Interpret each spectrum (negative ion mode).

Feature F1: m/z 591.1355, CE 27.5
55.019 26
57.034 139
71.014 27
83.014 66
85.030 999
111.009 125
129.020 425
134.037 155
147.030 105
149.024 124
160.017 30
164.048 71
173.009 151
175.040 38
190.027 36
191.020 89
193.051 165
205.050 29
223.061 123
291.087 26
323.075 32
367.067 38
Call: Likely formula C27H28O15 ([M-H]-, ion C27H27O15-). Confidence 1.00.
Peak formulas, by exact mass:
223.061 C11H11O5-
193.051 C10H9O4-
191.020 C6H7O7-
173.009 C6H5O6-
149.024 C8H5O3-
147.030 C5H7O5-
134.037 C8H6O2-•
129.020 C5H5O4-
111.009 C5H3O3-
85.030 C4H5O2-
83.014 C4H3O2-
57.034 C3H5O-

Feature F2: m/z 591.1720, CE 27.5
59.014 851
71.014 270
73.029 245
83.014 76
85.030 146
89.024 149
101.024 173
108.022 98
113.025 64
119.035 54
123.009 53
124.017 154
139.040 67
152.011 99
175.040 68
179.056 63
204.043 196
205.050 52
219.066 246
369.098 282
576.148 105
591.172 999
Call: Likely formula C28H32O14 ([M-H]-, ion C28H31O14-). Confidence 0.95.
Peak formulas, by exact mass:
591.172 C28H31O14- (precursor)
576.148 C27H28O14-•
369.098 C20H17O7-
219.066 C12H11O4-
205.050 C11H9O4-
204.043 C11H8O4-•
179.056 C6H11O6-
175.040 C10H7O3-
152.011 C7H4O4-•
139.040 C7H7O3-
124.017 C6H4O3-•
119.035 C4H7O4-
113.025 C5H5O3-
108.022 C6H4O2-•
101.024 C4H5O3-
89.024 C3H5O3-
85.030 C4H5O2-
83.014 C4H3O2-
73.029 C3H5O2-
71.014 C3H3O2-
59.014 C2H3O2-

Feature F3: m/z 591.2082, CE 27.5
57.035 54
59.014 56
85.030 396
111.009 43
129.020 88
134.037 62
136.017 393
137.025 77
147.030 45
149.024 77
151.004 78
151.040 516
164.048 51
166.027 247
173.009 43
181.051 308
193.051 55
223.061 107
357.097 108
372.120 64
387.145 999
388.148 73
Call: Likely formula C29H36O13 ([M-H]-, ion C29H35O13-). Confidence 0.96.
Peak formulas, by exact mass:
387.145 C21H23O7-
223.061 C11H11O5-
193.051 C10H9O4-
181.051 C9H9O4-
173.009 C6H5O6-
166.027 C8H6O4-•
151.040 C8H7O3-
149.024 C8H5O3-
147.030 C5H7O5-
137.025 C7H5O3-
136.017 C7H4O3-•
129.020 C5H5O4-
111.009 C5H3O3-
85.030 C4H5O2-
59.014 C2H3O2-
57.035 C3H5O-

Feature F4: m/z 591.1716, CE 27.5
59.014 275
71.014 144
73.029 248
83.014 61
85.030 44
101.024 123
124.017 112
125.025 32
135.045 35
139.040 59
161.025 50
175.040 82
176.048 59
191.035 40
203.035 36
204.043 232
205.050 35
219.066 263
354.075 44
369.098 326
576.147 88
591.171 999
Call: Likely formula C28H32O14 ([M-H]-, ion C28H31O14-). Confidence 0.95.
Peak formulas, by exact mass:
591.171 C28H31O14- (precursor)
369.098 C20H17O7-
354.075 C19H14O7-•
219.066 C12H11O4-
204.043 C11H8O4-•
203.035 C11H7O4-
191.035 C10H7O4-
176.048 C10H8O3-•
175.040 C10H7O3-
161.025 C9H5O3-
139.040 C7H7O3-
135.045 C8H7O2-
125.025 C6H5O3-
124.017 C6H4O3-•
101.024 C4H5O3-
85.030 C4H5O2-
83.014 C4H3O2-
73.029 C3H5O2-
71.014 C3H3O2-
59.014 C2H3O2-

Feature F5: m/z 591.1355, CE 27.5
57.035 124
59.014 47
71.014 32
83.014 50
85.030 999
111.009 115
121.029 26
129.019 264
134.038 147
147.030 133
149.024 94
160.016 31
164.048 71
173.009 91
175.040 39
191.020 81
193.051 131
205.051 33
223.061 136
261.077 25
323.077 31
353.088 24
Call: Likely formula C27H28O15 ([M-H]-, ion C27H27O15-). Confidence 1.00.
Peak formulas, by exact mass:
223.061 C11H11O5-
193.051 C10H9O4-
191.020 C6H7O7-
173.009 C6H5O6-
149.024 C8H5O3-
147.030 C5H7O5-
134.038 C8H6O2-•
129.019 C5H5O4-
111.009 C5H3O3-
85.030 C4H5O2-
83.014 C4H3O2-
59.014 C2H3O2-
57.035 C3H5O-

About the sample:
Study organism: Zanthoxylum armatum
Instrument: Q Exactive
Data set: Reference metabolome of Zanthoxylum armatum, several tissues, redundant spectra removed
